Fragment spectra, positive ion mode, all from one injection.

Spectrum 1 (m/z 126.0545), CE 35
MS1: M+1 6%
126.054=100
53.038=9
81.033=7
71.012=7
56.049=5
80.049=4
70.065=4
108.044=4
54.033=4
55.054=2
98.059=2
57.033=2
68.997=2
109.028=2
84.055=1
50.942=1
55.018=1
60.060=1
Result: Ion formula C6H8NO2+; adduct and structure open. Eluted at 5.2 min.
Fragment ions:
- 126.054: C6H8NO2+ (precursor)
- 109.028: C6H5O2+ loss of NH3
- 108.044: C6H6NO+ loss of H2O
- 98.059: C5H8NO+ loss of CO
- 81.033: C5H5O+ loss of CH3NO
- 80.049: C5H6N+ loss of CH2O2
- 71.012: C3H3O2+ loss of C3H5N
- 70.065: C4H8N+ loss of C2O2
- 68.997: C3HO2+ loss of C3H7N
- 57.033: C3H5O+ loss of C3H3NO
- 56.049: C3H6N+ loss of C3H2O2
- 55.054: C4H7+ loss of C2HNO2
- 55.018: C3H3O+ loss of C3H5NO
- 54.033: C3H4N+ loss of C3H4O2
- 53.038: C4H5+ loss of C2H3NO2

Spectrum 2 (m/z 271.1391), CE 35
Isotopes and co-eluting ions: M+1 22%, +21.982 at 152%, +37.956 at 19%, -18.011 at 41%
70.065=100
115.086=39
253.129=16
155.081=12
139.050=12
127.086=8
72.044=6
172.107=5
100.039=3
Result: Ion C11H19N4O4+, likely [M+H]+ of C11H18N4O4; structure open. Eluted at 5.2 min.
Structure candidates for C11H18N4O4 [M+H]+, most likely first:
- CC(=O)NCC(=O)NCC(=O)N1CCCC1C(N)=O (in silico): 19%
- none of these: 81%
Fragment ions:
- 253.129: C11H17N4O3+ loss of H2O
- 172.107: C7H14N3O2+ loss of C4H5NO2
- 155.081: C7H11N2O2+
- 139.050: C6H7N2O2+
- 127.086: C6H11N2O+
- 115.086: C5H11N2O+
- 72.044: C3H6NO+
- 70.065: C4H8N+

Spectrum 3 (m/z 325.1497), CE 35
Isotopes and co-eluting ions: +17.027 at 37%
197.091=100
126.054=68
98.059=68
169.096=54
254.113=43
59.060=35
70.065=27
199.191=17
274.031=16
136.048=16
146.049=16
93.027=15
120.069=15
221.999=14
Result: Ion formula C14H21N4O5+; adduct and structure open. Eluted at 5.2 min.
Fragment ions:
- 254.113: C11H16N3O4+ loss of C3H5NO
- 197.091: C9H13N2O3+
- 169.096: C8H13N2O2+
- 126.054: C6H8NO2+
- 98.059: C5H8NO+
- 70.065: C4H8N+
- 59.060: C2H7N2+

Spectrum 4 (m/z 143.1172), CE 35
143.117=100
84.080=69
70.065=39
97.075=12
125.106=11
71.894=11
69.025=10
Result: Ion formula C7H15N2O+; adduct and structure open. Eluted at 5.2 min.
Fragment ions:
- 143.117: C7H15N2O+ (precursor)
- 125.106: C7H13N2+ loss of H2O
- 97.075: C5H9N2+ loss of C2H6O
- 84.080: C5H10N+ loss of C2H5NO
- 70.065: C4H8N+ loss of C3H7NO

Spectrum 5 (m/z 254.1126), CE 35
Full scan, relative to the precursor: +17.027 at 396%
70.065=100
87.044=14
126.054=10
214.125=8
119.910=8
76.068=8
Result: Ion formula C11H16N3O4+; adduct and structure open. Eluted at 5.2 min.
Fragment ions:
- 126.054: C6H8NO2+
- 87.044: C4H7O2+
- 70.065: C4H8N+

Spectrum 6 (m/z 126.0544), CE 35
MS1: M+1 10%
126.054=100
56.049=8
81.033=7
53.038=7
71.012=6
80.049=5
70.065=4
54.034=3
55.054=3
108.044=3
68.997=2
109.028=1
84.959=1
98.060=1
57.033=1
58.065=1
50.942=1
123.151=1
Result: Ion formula C6H8NO2+; adduct and structure open. Eluted at 5.2 min.
Fragment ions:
- 126.054: C6H8NO2+ (precursor)
- 109.028: C6H5O2+ loss of NH3
- 108.044: C6H6NO+ loss of H2O
- 98.060: C5H8NO+ loss of CO
- 81.033: C5H5O+ loss of CH3NO
- 80.049: C5H6N+ loss of CH2O2
- 71.012: C3H3O2+ loss of C3H5N
- 70.065: C4H8N+ loss of C2O2
- 68.997: C3HO2+ loss of C3H7N
- 57.033: C3H5O+ loss of C3H3NO
- 56.049: C3H6N+ loss of C3H2O2
- 55.054: C4H7+ loss of C2HNO2
- 54.034: C3H4N+ loss of C3H4O2
- 53.038: C4H5+ loss of C2H3NO2

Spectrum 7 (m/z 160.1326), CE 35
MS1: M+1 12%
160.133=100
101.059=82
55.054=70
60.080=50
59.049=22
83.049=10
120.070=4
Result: Ion formula C8H18NO2+; adduct and structure open. May be an in-source fragment. Eluted at 5.2 min.
Fragment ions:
- 160.133: C8H18NO2+ (precursor)
- 101.059: C5H9O2+ loss of C3H9N
- 83.049: C5H7O+ loss of C3H11NO
- 60.080: C3H10N+
- 59.049: C3H7O+
- 55.054: C4H7+

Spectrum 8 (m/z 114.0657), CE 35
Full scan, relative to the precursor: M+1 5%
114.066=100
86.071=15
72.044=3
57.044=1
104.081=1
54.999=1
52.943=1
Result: Ion formula C4H8N3O+; adduct and structure open. Likely class: Carboxylic acids and derivatives. May be an in-source fragment. Eluted at 5.2 min.
Fragment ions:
- 114.066: C4H8N3O+ (precursor)
- 86.071: C3H8N3+ loss of CO
- 72.044: C3H6NO+ loss of CH2N2
- 57.044: C2H5N2+ loss of C2H3NO

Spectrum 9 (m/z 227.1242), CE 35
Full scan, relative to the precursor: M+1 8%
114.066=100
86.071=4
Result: Ion formula C8H15N6O2+; adduct and structure open. Eluted at 5.3 min.
Fragment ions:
- 114.066: C4H8N3O+
- 86.071: C3H8N3+

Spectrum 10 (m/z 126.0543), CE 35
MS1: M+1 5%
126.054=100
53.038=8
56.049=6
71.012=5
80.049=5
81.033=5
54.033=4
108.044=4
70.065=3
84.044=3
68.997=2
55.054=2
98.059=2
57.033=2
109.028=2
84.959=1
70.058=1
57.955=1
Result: Ion C6H8NO2+, likely [M+H]+ of C6H7NO2; structure open. Eluted at 5.3 min.
Structure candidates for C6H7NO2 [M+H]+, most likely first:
- 2-methyl-4H-1,4-oxazepin-5-one, CC1=CNC(=O)C=CO1: 6%
- Cc1occc(=O)c1N (in silico): 4%
- Cc1c(N)occc1=O (in silico): 3%
- none of these: 87%
Fragment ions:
- 126.054: C6H8NO2+ (precursor)
- 109.028: C6H5O2+ loss of NH3
- 108.044: C6H6NO+ loss of H2O
- 98.059: C5H8NO+ loss of CO
- 84.044: C4H6NO+ loss of C2H2O
- 81.033: C5H5O+ loss of CH3NO
- 80.049: C5H6N+ loss of CH2O2
- 71.012: C3H3O2+ loss of C3H5N
- 70.065: C4H8N+ loss of C2O2
- 68.997: C3HO2+ loss of C3H7N
- 57.033: C3H5O+ loss of C3H3NO
- 56.049: C3H6N+ loss of C3H2O2
- 55.054: C4H7+ loss of C2HNO2
- 54.033: C3H4N+ loss of C3H4O2
- 53.038: C4H5+ loss of C2H3NO2

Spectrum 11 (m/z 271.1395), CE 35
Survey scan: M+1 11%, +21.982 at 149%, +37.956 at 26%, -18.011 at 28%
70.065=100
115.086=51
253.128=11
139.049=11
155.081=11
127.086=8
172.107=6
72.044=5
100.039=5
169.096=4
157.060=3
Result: Ion C11H19N4O4+, likely [M+H]+ of C11H18N4O4; structure open. Eluted at 5.3 min.
Structure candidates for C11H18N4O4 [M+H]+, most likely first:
- CC(=O)NCC(=O)NCC(=O)N1CCCC1C(N)=O (in silico): 19%
- none of these: 81%
Fragment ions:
- 253.128: C11H17N4O3+ loss of H2O
- 172.107: C7H14N3O2+ loss of C4H5NO2
- 155.081: C7H11N2O2+
- 139.049: C6H7N2O2+
- 127.086: C6H11N2O+
- 115.086: C5H11N2O+
- 100.039: C4H6NO2+
- 72.044: C3H6NO+
- 70.065: C4H8N+

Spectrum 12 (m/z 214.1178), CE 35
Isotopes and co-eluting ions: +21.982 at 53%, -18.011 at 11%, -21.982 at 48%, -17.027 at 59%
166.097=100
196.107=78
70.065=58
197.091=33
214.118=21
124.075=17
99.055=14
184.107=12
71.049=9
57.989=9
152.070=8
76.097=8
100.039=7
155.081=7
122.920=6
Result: Ion C9H16N3O3+, likely [M+H]+ of C9H15N3O3; structure open. Eluted at 5.3 min.
Fragment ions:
- 214.118: C9H16N3O3+ (precursor)
- 197.091: C9H13N2O3+ loss of NH3
- 196.107: C9H14N3O2+ loss of H2O
- 184.107: C8H14N3O2+ loss of CH2O
- 166.097: C8H12N3O+ loss of CH4O2
- 155.081: C7H11N2O2+ loss of C2H5NO
- 152.070: C8H10NO2+ loss of CH6N2O
- 124.075: C7H10NO+ loss of C2H6N2O2
- 100.039: C4H6NO2+
- 99.055: C4H7N2O+
- 71.049: C4H7O+
- 70.065: C4H8N+

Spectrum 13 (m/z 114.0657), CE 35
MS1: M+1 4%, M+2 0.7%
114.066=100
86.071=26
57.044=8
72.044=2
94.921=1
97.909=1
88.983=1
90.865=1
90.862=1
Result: Ion C4H8N3O+, likely [M+H]+ of C4H7N3O; structure open. Eluted at 5.3 min.
Structure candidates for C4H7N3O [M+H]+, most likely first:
- 2-amino-3-methylimidazol-4-ol, Cn1c(O)cnc1N: 6%
- Creatinine, CN1CC(=O)NC1=N: 5%
- none of these: 89%
Fragment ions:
- 114.066: C4H8N3O+ (precursor)
- 86.071: C3H8N3+ loss of CO
- 72.044: C3H6NO+ loss of CH2N2
- 57.044: C2H5N2+ loss of C2H3NO

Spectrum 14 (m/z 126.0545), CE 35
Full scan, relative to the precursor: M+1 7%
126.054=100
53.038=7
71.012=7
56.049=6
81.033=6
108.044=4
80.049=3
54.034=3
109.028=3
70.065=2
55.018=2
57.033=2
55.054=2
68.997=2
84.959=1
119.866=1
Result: Ion C6H8NO2+, likely [M+H]+ of C6H7NO2; structure open. Eluted at 5.3 min.
Structure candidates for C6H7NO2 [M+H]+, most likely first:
- 2-methyl-4H-1,4-oxazepin-5-one, CC1=CNC(=O)C=CO1: 6%
- Cc1occc(=O)c1N (in silico): 4%
- Cc1c(N)occc1=O (in silico): 3%
- none of these: 87%
Fragment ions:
- 126.054: C6H8NO2+ (precursor)
- 109.028: C6H5O2+ loss of NH3
- 108.044: C6H6NO+ loss of H2O
- 81.033: C5H5O+ loss of CH3NO
- 80.049: C5H6N+ loss of CH2O2
- 71.012: C3H3O2+ loss of C3H5N
- 70.065: C4H8N+ loss of C2O2
- 68.997: C3HO2+ loss of C3H7N
- 57.033: C3H5O+ loss of C3H3NO
- 56.049: C3H6N+ loss of C3H2O2
- 55.054: C4H7+ loss of C2HNO2
- 55.018: C3H3O+ loss of C3H5NO
- 54.034: C3H4N+ loss of C3H4O2
- 53.038: C4H5+ loss of C2H3NO2

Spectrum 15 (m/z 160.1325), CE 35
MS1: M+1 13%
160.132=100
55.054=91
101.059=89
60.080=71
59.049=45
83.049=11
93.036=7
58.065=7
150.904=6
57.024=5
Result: Ion formula C8H18NO2+; adduct and structure open. May be an in-source fragment. Eluted at 5.3 min.
Fragment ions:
- 160.132: C8H18NO2+ (precursor)
- 101.059: C5H9O2+ loss of C3H9N
- 83.049: C5H7O+ loss of C3H11NO
- 60.080: C3H10N+
- 59.049: C3H7O+
- 58.065: C3H8N+
- 55.054: C4H7+

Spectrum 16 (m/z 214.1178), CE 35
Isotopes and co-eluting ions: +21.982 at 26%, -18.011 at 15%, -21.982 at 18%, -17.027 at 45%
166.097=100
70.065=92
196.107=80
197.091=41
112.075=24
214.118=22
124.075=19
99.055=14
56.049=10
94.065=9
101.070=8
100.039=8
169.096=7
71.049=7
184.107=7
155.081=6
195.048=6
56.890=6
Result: Ion C9H16N3O3+, likely [M+H]+ of C9H15N3O3; structure open. Eluted at 5.3 min.
Fragment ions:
- 214.118: C9H16N3O3+ (precursor)
- 197.091: C9H13N2O3+ loss of NH3
- 196.107: C9H14N3O2+ loss of H2O
- 184.107: C8H14N3O2+ loss of CH2O
- 169.096: C8H13N2O2+ loss of CH3NO
- 166.097: C8H12N3O+ loss of CH4O2
- 155.081: C7H11N2O2+ loss of C2H5NO
- 124.075: C7H10NO+ loss of C2H6N2O2
- 112.075: C6H10NO+
- 101.070: C4H9N2O+
- 100.039: C4H6NO2+
- 99.055: C4H7N2O+
- 94.065: C6H8N+
- 71.049: C4H7O+
- 70.065: C4H8N+
- 56.049: C3H6N+

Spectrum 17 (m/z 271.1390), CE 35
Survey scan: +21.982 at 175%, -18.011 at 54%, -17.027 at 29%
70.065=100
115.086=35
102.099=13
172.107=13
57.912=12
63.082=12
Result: Ion C11H19N4O4+, likely [M+H]+ of C11H18N4O4; structure open. Eluted at 5.3 min.
Structure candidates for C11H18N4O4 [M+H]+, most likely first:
- CC(=O)NCC(=O)NCC(=O)N1CCCC1C(N)=O (in silico): 19%
- none of these: 81%
Fragment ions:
- 172.107: C7H14N3O2+ loss of C4H5NO2
- 115.086: C5H11N2O+
- 70.065: C4H8N+

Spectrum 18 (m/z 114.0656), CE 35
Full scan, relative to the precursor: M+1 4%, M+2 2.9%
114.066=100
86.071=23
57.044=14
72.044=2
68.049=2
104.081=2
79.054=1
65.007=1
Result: Ion C4H8N3O+, likely [M+H]+ of C4H7N3O; structure open. Eluted at 5.3 min.
Structure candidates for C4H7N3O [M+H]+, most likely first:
- 2-amino-3-methylimidazol-4-ol, Cn1c(O)cnc1N: 12%
- Creatinine, CN1CC(=O)NC1=N: 5%
- none of these: 83%
Fragment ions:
- 114.066: C4H8N3O+ (precursor)
- 86.071: C3H8N3+ loss of CO
- 72.044: C3H6NO+ loss of CH2N2
- 57.044: C2H5N2+ loss of C2H3NO

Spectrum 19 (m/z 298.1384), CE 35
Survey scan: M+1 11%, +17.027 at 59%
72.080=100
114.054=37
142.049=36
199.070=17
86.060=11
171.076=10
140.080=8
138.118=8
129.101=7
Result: Ion formula C13H20N3O5+; adduct and structure open. Eluted at 5.4 min.
Fragment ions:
- 199.070: C8H11N2O4+ loss of C5H9NO
- 171.076: C7H11N2O3+
- 142.049: C6H8NO3+
- 140.080: C6H10N3O+
- 129.101: C6H13N2O+
- 114.054: C5H8NO2+
- 86.060: C4H8NO+
- 72.080: C4H10N+

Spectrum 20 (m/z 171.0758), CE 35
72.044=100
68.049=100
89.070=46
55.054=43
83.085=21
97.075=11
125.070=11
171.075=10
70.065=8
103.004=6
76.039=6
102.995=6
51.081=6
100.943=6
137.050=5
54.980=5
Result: Ion formula C7H11N2O3+; adduct and structure open. Eluted at 5.4 min.
Structure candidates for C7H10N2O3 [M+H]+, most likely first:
- O=C(O)CNC(=O)C1CC=CN1 (in silico): 10%
- none of these: 90%
Fragment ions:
- 171.075: C7H11N2O3+ (precursor)
- 125.070: C6H9N2O+ loss of CH2O2
- 97.075: C5H9N2+ loss of C2H2O3
- 89.070: C3H9N2O+ loss of C4H2O2
- 83.085: C6H11+ loss of CN2O3
- 76.039: C2H6NO2+ loss of C5H5NO
- 72.044: C3H6NO+ loss of C4H5NO2
- 70.065: C4H8N+
- 68.049: C4H6N+
- 55.054: C4H7+

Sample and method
Sample origin: Homo sapiens
MS platform: Obitrap ID-X Tribrid
Material: tibial bone
Decomposition stage: Fresh
Time: 2-10 days (fresh, pre-placement)
Method: HILIC, positive ESI, metabolomics
Clinical group: deceased body donor
Study: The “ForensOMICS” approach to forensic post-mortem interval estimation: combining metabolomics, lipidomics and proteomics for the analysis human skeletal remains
